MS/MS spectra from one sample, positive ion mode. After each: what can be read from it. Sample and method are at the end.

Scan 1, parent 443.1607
346.1874|9 345.1838|100[C16H29N2O4S+ (loss of H3PO4)] 261.1264|45[C11H21N2O3S+] 243.1162|9[C11H19N2O2S+] 184.0968|14[C9H14NO3+] 159.0585|21[C6H11N2OS+] 142.0863|11[C7H12NO2+] 86.0969|12[C5H12N+] 85.0653|9[C5H9O+] 57.0707|19[C4H9+]
Assignment: Ion C16H32N2O8PS+, likely [M+H]+ of C16H31N2O8PS; structure open. Likely class: Carboxylic acids and derivatives. Estimated probability 0.92. Retention time: 3.2 min.

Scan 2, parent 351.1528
351.1532|100[C15H24N2NaO6+ (precursor)] 333.1447|15 130.0862|14[C6H12NO2+] 129.1024|18[C6H13N2O+] 120.0806|16[C8H10N+] 116.0705|12[C5H10NO2+] 86.0967|29[C5H12N+] 84.0813|63[C5H10N+] 72.0814|27[C4H10N+] 70.0657|26[C4H8N+]
Assignment: Ion formula C15H24N2NaO6+; adduct and structure open. Another ion of the same compound would help confirm this. Estimated probability 0.94. Retention time: 0.6 min.

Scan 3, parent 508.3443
431.3152|5 430.3122|25 339.2655|8 321.2565|11 187.1485|4[C14H19+] 175.1497|4 174.0948|8[C8H16NOS+] 92.0534|23[C3H10NS+] 85.0651|6[C5H9O+] 75.0268|100[C3H7S+]
Assignment: Ion C29H50NO4S+, likely [M+H]+ of C29H49NO4S; structure open. Likely class: Steroids and steroid derivatives. Estimated probability 0.92. Retention time: 6.1 min.
Possible structures for C29H49NO4S [M+H]+ (probability): CSCCNC(=O)CCC(C)C1CCC2C3C(OC(C)=O)CC4CC(O)CCC4(C)C3CCC12C (in silico), p=0.12; CSCCNC(=O)CCC(C)C1CCC2C3C(O)CC4CC(OC(C)=O)CCC4(C)C3CCC12C (in silico), p=0.06; none of these, p=0.82

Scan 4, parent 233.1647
233.1647|100[C14H21N2O+ (precursor)] 133.0758|7[C8H9N2+] 86.0969|13[C5H12N+] 84.0812|14[C5H10N+] 74.0604|10[C3H8NO+] 70.0655|8[C4H8N+] 55.9083|4
Assignment: Ion C14H21N2O+, likely [M+H]+ of C14H20N2O; structure open. Estimated probability 0.79. Retention time: 2.0 min.
Possible structures for C14H20N2O [M+H]+ (probability): Cc1cccc(C)c1NC(=O)C1CCCCN1, p=0.11; Pyrrocaine, Cc1cccc(C)c1NC(=O)CN1CCCC1, p=0.04; none of these, p=0.85

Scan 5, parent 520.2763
258.1442|6[C11H20N3O4+] 240.1334|38 187.1451|9[C9H19N2O2+] 122.9499|5 120.0810|42[C8H10N+] 116.0707|33[C5H10NO2+] 86.0969|100[C5H12N+] 84.0812|7[C5H10N+] 72.0816|6[C4H10N+] 70.0658|14[C4H8N+]
Assignment: Ion formula C25H38N5O7+; adduct and structure open. Likely class: Carboxylic acids and derivatives. Estimated probability 0.99. Retention time: 3.5 min.

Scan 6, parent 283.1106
283.1100|30[C13H19N2O3S+ (precursor)] 206.0810|100[C11H12NO3+ (loss of C2H7NS)] 164.0704|21[C9H10NO2+] 149.0742|59[C5H13N2OS+] 136.0756|51[C8H10NO+] 132.0476|14[C5H10NOS+] 108.0526|14 107.0494|95[C7H7O+] 102.0375|16[C4H8NS+] 72.0449|16[C3H6NO+]
Assignment: Ion C13H19N2O3S+, likely [M+H]+ of C13H18N2O3S; structure open. Estimated probability 0.98. Retention time: 3.2 min.
Possible structures for C13H18N2O3S [M+H]+ (probability): O=C(CCN=C(O)Cc1ccc(O)cc1)NCCS (in silico), p=0.12; none of these, p=0.88

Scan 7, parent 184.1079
184.1081|90[C8H14N3O2+ (precursor)] 166.0974|100[C8H12N3O+ (loss of H2O)] 166.0496|19 148.0867|4 148.0387|5 138.0548|5[C7H8NO2+ (loss of CH6N2)] 98.0716|8[C4H8N3+ (loss of C4H6O2)] 86.0969|7[C5H12N+ (loss of C3H2N2O2)] 84.0813|6[C5H10N+] 83.0609|5[C4H7N2+]
Assignment: Ion C8H14N3O2+, likely [M+H]+ of C8H13N3O2; structure open. Estimated probability 0.76. Retention time: 0.5 min.

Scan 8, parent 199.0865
199.0863|67[C12H11N2O+ (precursor)] 182.0792|6 181.0757|100[C12H9N2+ (loss of H2O)] 176.9809|2 154.0649|3 152.1066|2 86.0969|14 84.0811|6 72.0813|2
Assignment: Ion C12H11N2O+, likely [M+H]+ of C12H10N2O; structure open. Estimated probability 0.96. Retention time: 2.4 min.
Possible structures for C12H10N2O [M+H]+ (probability): OCc1nccc2c1[nH]c1ccccc12, p=0.18; 9H-pyrido[3,4-b]indol-3-ylmethanol, OCc1cc2c(cn1)[nH]c1ccccc12, p=0.09; none of these, p=0.73

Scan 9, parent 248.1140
248.1136|100[C11H14N5O2+ (precursor)] 231.1108|3[C11H13N5O+•] 230.1034|17[C11H12N5O+ (loss of H2O)] 201.1228|8 132.1022|4 104.0531|4 86.0969|14 84.0812|10[C5H10N+] 72.0813|4[C4H10N+] 70.0658|9[C4H8N+]
Assignment: C11H14N5O2+ fits the precursor and fragments; [M+H]+ of C11H13N5O2. Structure not assigned. Retention time: 0.7 min.

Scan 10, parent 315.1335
315.1336|80[C17H19N2O4+ (precursor)] 297.1233|23[C17H17N2O3+ (loss of H2O)] 256.1161|8 255.1394|5 255.1123|100[C15H15N2O2+ (loss of C2H4O2)] 183.0912|4 182.0833|4 86.0969|11[C5H12N+] 84.0813|9[C5H10N+] 70.0658|4
Assignment: Ion C17H19N2O4+, likely [M+H]+ of C17H18N2O4; structure open. Estimated probability 0.91. Retention time: 3.0 min.
Possible structures for C17H18N2O4 [M+H]+ (probability): DMCM, CCc1c(C(=O)OC)ncc2[nH]c3cc(OC)c(OC)cc3c12, p=0.17; none of these, p=0.83

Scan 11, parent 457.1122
457.1092|36[C17H22N4O9P+ (precursor)] 439.1010|100[C17H20N4O8P+ (loss of H2O)] 359.1351|76[C17H19N4O5+ (loss of H3PO4)] 341.1240|17 243.0874|79 117.0548|19[C5H9O3+] 99.0443|24[C5H7O2+] 84.0812|30[C5H10N+] 81.0340|27[C5H5O+] 70.0658|17[C4H8N+]
Assignment: C17H21N4O9P, seen as [M+H]+. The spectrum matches flavin mononucleotide, Cc1cc2nc3c(=O)[nH]c(=O)nc-3n(CC(O)C(O)C(O)COP(=O)(O)O)c2cc1C (MSI level 2). Belongs to Nucleosides, nucleotides, and analogues / Flavin nucleotides. Retention time: 2.1 min.

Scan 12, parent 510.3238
474.3015|15 450.3010|21 432.2943|26[C26H42NO2S+ (loss of C2H6O3)] 414.2812|22[C26H40NOS+ (loss of C2H8O4)] 337.2527|27 319.2412|12 199.1478|13[C15H19+] 120.0478|100[C4H10NOS+] 103.0217|43[C4H7OS+] 78.0377|60[C2H8NS+]
Assignment: Ion C28H48NO5S+, likely [M+H]+ of C28H47NO5S; structure open. Likely class: Steroids and steroid derivatives. Estimated probability 0.96. Retention time: 4.7 min.
Possible structures for C28H47NO5S [M+H]+ (probability): CC(=O)SCCNC(=O)CCC(C)C1CCC2C3C(O)C(O)C4CC(O)CCC4(C)C3CCC12C (in silico), p=0.15; CC(=O)NCCSC(=O)CCC(C)C1CCC2C3C(O)C(O)C4CC(O)CCC4(C)C3CCC12C (in silico), p=0.05; none of these, p=0.80

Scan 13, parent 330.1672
215.1389|13[C10H19N2O3+] 213.0867|14[C9H13N2O4+] 185.0920|43[C8H13N2O3+] 130.0861|20[C6H12NO2+] 129.1024|18[C6H13N2O+] 89.0424|12 86.0970|26[C5H12N+] 84.0812|75[C5H10N+] 72.0814|15[C4H10N+] 70.0657|100[C4H8N+]
Assignment: Ion C14H24N3O6+, likely [M+H]+ of C14H23N3O6; structure open. Estimated probability 0.96. Retention time: 0.6 min.

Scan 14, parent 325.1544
325.1538|100[C19H21N2O3+ (precursor)] 226.1049|3 225.1019|44[C14H13N2O+] 207.0918|3[C14H11N2+] 196.0989|1 101.0600|12[C5H9O2+] 84.0812|2[C5H10N+] 83.0496|5[C5H7O+] 59.0497|2 55.0550|8[C4H7+]
Assignment: Formula only (level 4): C19H20N2O3, [M+H]+. Retention time: 2.7 min.

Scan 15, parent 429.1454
332.1724|10 331.1680|100[C15H27N2O4S+ (loss of H3PO4)] 261.1262|30 184.0967|14[C9H14NO3+] 175.0534|9[C6H11N2O2S+] 159.0585|27[C6H11N2OS+] 142.0862|13[C7H12NO2+] 99.0556|9[C4H7N2O+] 86.0968|11[C5H12N+] 70.0658|10[C4H8N+]
Assignment: Ion C15H30N2O8PS+, likely [M+H]+ of C15H29N2O8PS; structure open. Likely class: Carboxylic acids and derivatives. Estimated probability 0.96. Retention time: 2.9 min.
Possible structures for C15H29N2O8PS [M+H]+ (probability): butanoyl-4'-phosphopantetheine, CCCC(=O)SCCNC(=O)CCNC(=O)C(O)C(C)(C)COP(=O)(O)O, p=0.48; none of these, p=0.52

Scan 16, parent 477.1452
379.1681|100[C19H27N2O4S+ (loss of H3PO4)] 261.1262|23 187.1439|16[C9H19N2O2+] 184.0967|15[C9H14NO3+] 159.0585|35[C6H11N2OS+] 142.0862|14[C7H12NO2+] 120.0810|15[C8H10N+] 116.0709|15[C5H10NO2+] 91.0546|20[C7H7+] 88.0220|13[C3H6NS+]
Assignment: Ion C19H30N2O8PS+, likely [M+H]+ of C19H29N2O8PS; structure open. Likely class: Carboxylic acids and derivatives. Estimated probability 0.96. Retention time: 3.4 min.
Possible structures for C19H29N2O8PS [M+H]+ (probability): CC(C)(COP(=O)(O)O)C(O)C(=O)NCCC(=O)NCCSC(=O)Cc1ccccc1 (in silico), p=0.22; none of these, p=0.78

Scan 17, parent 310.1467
310.1465|100[C16H24NO3S+ (precursor)] 264.1381|2 147.0297|3 146.0268|64[C5H8NO2S+] 116.0711|3[C5H10NO2+] 105.0004|3[C3H5O2S+] 100.0219|12[C4H6NS+] 84.0811|8[C5H10N+] 73.0811|1 70.0656|4[C4H8N+]
Assignment: Ion C16H24NO3S+; neutral C16H23NO3S, RDBE 6; structure open. Retention time: 1.9 min.

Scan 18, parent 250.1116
250.1117|52[C11H16N5S+ (precursor)] 194.0496|14[C7H8N5S+ (loss of C4H8)] 183.0527|3 182.0494|100[C6H8N5S+ (loss of C5H8)] 165.0229|2 134.0459|3 69.0705|15[C5H9+]
Assignment: Ion formula C11H16N5S+; adduct and structure open. Estimated probability 1.00. Retention time: 4.2 min.

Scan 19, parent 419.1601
419.1605|100[C19H28N2NaO5S+ (precursor)] 401.1508|5[C19H26N2NaO4S+ (loss of H2O)] 371.1390|1[C18H24N2NaO3S+ (loss of CH4O2)] 345.0901|3 317.0923|1[C14H18N2NaO3S+] 301.1193|1 295.1421|1[C16H20N2NaO2+] 290.1019|1 289.0974|13[C13H18N2NaO2S+] 84.0812|1[C5H10N+]
Assignment: Ion C19H28N2NaO5S+, likely [M+Na]+ of C19H28N2O5S; structure open. Estimated probability 0.94. Retention time: 3.9 min.
Possible structures for C19H28N2O5S [M+Na]+ (probability): CC(C)(CO)C(O)C(=O)NCCC(=O)NCCSC(=O)Cc1ccccc1 (in silico), p=0.21; none of these, p=0.79

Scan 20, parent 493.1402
396.1673|12 395.1630|100[C19H27N2O5S+ (loss of H3PO4)] 261.1261|33 184.0969|15[C9H14NO3+] 175.0532|9[C6H11N2O2S+] 159.0585|26[C6H11N2OS+] 142.0861|15[C7H12NO2+] 132.0477|10[C5H10NOS+] 107.0494|28[C7H7O+] 99.0556|9[C4H7N2O+]
Assignment: Ion C19H30N2O9PS+, likely [M+H]+ of C19H29N2O9PS; structure open. Likely class: Carboxylic acids and derivatives. Estimated probability 0.90. Retention time: 2.8 min.
Possible structures for C19H29N2O9PS [M+H]+ (probability): CC(C)(COP(=O)(O)O)C(O)C(=O)NCCC(=O)NCCSC(=O)Cc1ccc(O)cc1 (in silico), p=0.19; none of these, p=0.81

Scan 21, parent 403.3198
385.3118|72[C26H41O2+ (loss of H2O)] 367.3008|77[C26H39O+ (loss of 2 H2O)] 352.1203|60 199.1477|53[C15H19+] 161.1320|76[C12H17+] 159.1162|100[C12H15+] 147.1163|79[C11H15+] 129.0906|55[C7H13O2+] 95.0861|75[C7H11+] 72.0813|95
Assignment: Ion formula C26H43O3+; adduct and structure open. Likely class: Steroids and steroid derivatives. Estimated probability 0.97. Retention time: 4.3 min.
Possible structures (probability): CCOC(=O)CCC(C)C1CCC2C3CC=C4CC(O)CCC4(C)C3CCC12C as [M+H]+, p=0.07; CC(CCCCC(=O)O)C1CCC2C3CC=C4CC(O)CCC4(C)C3CCC12C as [M+H]+, p=0.06; CCOC(=O)CCC(C)C1CCC2C3CC(O)C4CC(O)CCC4(C)C3CCC12C as [M+H-H2O]+, p=0.03; none of these, p=0.84

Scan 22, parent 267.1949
267.1946|41[C16H27O3+ (precursor)] 249.1844|100[C16H25O2+ (loss of H2O)] 231.1730|30 213.1630|29[C16H21+ (loss of 3 H2O)] 151.1113|45[C10H15O+] 137.0960|68[C9H13O+] 133.1012|29[C10H13+] 123.0441|50 121.1012|54[C9H13+] 83.0860|28[C6H11+]
Assignment: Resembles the [M+H-2H2O]+ spectrum of FA 18:2;O3 (m/z 293.2111); the precursor differs by -C2H2. Ion formula C16H27O3+. The formula is firmer than the structure. Retention time: 4.5 min.

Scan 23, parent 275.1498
275.1501|100[C14H19N4O2+ (precursor)] 257.1391|25[C14H17N4O+ (loss of H2O)] 232.7487|6 86.0840|6 84.0812|21[C5H10N+] 70.0657|8[C4H8N+]
Assignment: Best formula C14H18N4O2 as [M+H]+; not identified further. Retention time: 1.4 min.

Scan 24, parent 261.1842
261.1846|100[C17H25O2+ (precursor)] 243.1743|25[C17H23O+ (loss of H2O)] 201.1637|36[C15H21+ (loss of C2H4O2)] 161.1323|28[C12H17+] 147.1167|36[C11H15+] 133.1011|28[C10H13+] 119.0857|44[C9H11+] 107.0858|23[C8H11+] 105.0701|25[C8H9+] 95.0859|24[C7H11+]
Assignment: Level 3: related to the [M+H-H2O]+ ion of Walleminone, C=C1CC(O)C(O)C(C)C(=O)CC2C1CC2(C)C, with +C2H2 (+26.0157 Da). Ion formula C17H25O2+. Likely change: C2H2 more (two carbons and a double bond). Treat the relationship as a lead only. Retention time: 5.1 min.

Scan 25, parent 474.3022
474.3041|85[C28H44NO3S+ (precursor)] 432.2919|50[C26H42NO2S+ (loss of C2H2O)] 414.2812|47[C26H40NOS+ (loss of C2H4O2)] 337.2515|54[C24H33O+] 161.1322|44[C12H17+] 159.1167|34[C12H15+] 147.1166|31[C11H15+] 120.0479|100[C4H10NOS+] 103.0214|59[C4H7OS+] 78.0378|48[C2H8NS+]
Assignment: Best ion formula, uncertain: C28H44NO3S+. Estimated probability 0.50. Retention time: 4.8 min.

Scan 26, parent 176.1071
176.1069|100[C11H14NO+ (precursor)] 160.0758|28[C10H10NO+ (loss of CH4)] 158.0964|92[C11H12N+ (loss of H2O)] 148.1118|40[C10H14N+ (loss of CO)] 130.0654|13[C9H8N+ (loss of C2H6O)] 119.0731|41[C8H9N+•] 116.0708|16 84.0813|23[C5H10N+ (loss of C6H4O)] 81.0339|15[C5H5O+ (loss of C6H9N)] 70.0658|25[C4H8N+]
Assignment: Ion formula C11H14NO+; adduct and structure open. Estimated probability 0.92. Retention time: 0.6 min.

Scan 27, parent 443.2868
328.2224|8[C16H30N3O4+] 229.1548|21[C11H21N2O3+] 215.1388|72[C10H19N2O3+] 187.1440|94[C9H19N2O2+] 129.1023|10[C6H13N2O+] 116.0708|41[C5H10NO2+] 86.0969|100[C5H12N+] 84.0813|26[C5H10N+] 72.0813|14[C4H10N+] 70.0658|21[C4H8N+]
Assignment: Ion C21H39N4O6+, likely [M+H]+ of C21H38N4O6; structure open. Estimated probability 0.99. Retention time: 2.9 min.
Possible structures for C21H38N4O6 [M+H]+ (probability): CCC(C)C(NC(=O)C(N)C(C)O)C(=O)NC(C(=O)N1CCCC1C(=O)O)C(C)CC (in silico), p=0.07; CCC(C)C(NC(=O)C(N)C(C)O)C(=O)NC(CC(C)C)C(=O)N1CCCC1C(=O)O (in silico), p=0.04; none of these, p=0.89

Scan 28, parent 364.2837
364.2841|12[C22H38NO3+ (precursor)] 168.1015|61[C9H14NO2+] 140.0294|7 133.0645|17[C9H9O+] 107.0494|100[C7H7O+] 95.9033|6 95.0857|9[C7H11+]
Assignment: Ion C22H38NO3+, likely [M+H]+ of C22H37NO3; structure open. Likely class: Benzene and substituted derivatives. Estimated probability 0.99. Retention time: 6.3 min.
Possible structures for C22H37NO3 [M+H]+ (probability): CCCCCCCCCCCCC(=O)NC(CO)Cc1ccc(O)cc1 (in silico), p=0.23; none of these, p=0.77

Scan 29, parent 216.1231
198.1124|34[C10H16NO3+ (loss of H2O)] 152.1069|5[C9H14NO+ (loss of CH2O2 + H2O)] 138.0914|16[C8H12NO+ (loss of C2H6O3)] 121.0649|100[C8H9O+ (loss of C2H9NO3)] 116.0709|5[C5H10NO2+] 114.0374|11 96.0447|24[C5H6NO+] 84.0812|8[C5H10N+] 72.0812|6[C4H10N+] 70.0658|9[C4H8N+]
Assignment: Ion C10H18NO4+, likely [M+H]+ of C10H17NO4; structure open. Estimated probability 0.82. Retention time: 0.6 min.

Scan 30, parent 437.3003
437.3001|54[C24H41N2O5+ (precursor)] 339.2270|31[C18H31N2O4+ (loss of C6H10O)] 321.2167|13[C18H29N2O3+] 276.1953|53[C17H26NO2+] 267.2063|92[C15H27N2O2+] 204.1745|100[C14H22N+] 125.0961|16[C8H13O+] 97.1015|18[C7H13+] 84.0812|9[C5H10N+] 71.0862|9[C5H11+]
Assignment: Best ion formula, uncertain: C24H41N2O5+. Estimated probability 0.64. Retention time: 4.9 min.

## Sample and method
Organism or sample type: Rattus norvegicus
Instrument: Q Exactive
Study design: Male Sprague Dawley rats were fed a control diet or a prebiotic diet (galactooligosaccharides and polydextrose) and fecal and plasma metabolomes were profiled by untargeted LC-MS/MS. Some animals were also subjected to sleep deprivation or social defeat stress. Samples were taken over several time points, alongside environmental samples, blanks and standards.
This injection: material: feces; method: C18 reverse phase, positive mode, Q Exactive; latitude and longitude as deposited: 42.06 N, 87.67 W; treatment: prebiotic diet (GOS and polydextrose); extract: methanol-water methanol-water (1:1); strain: Sprague Dawley; time: time point 1
Project: ONR Primary - Stool and Plasma
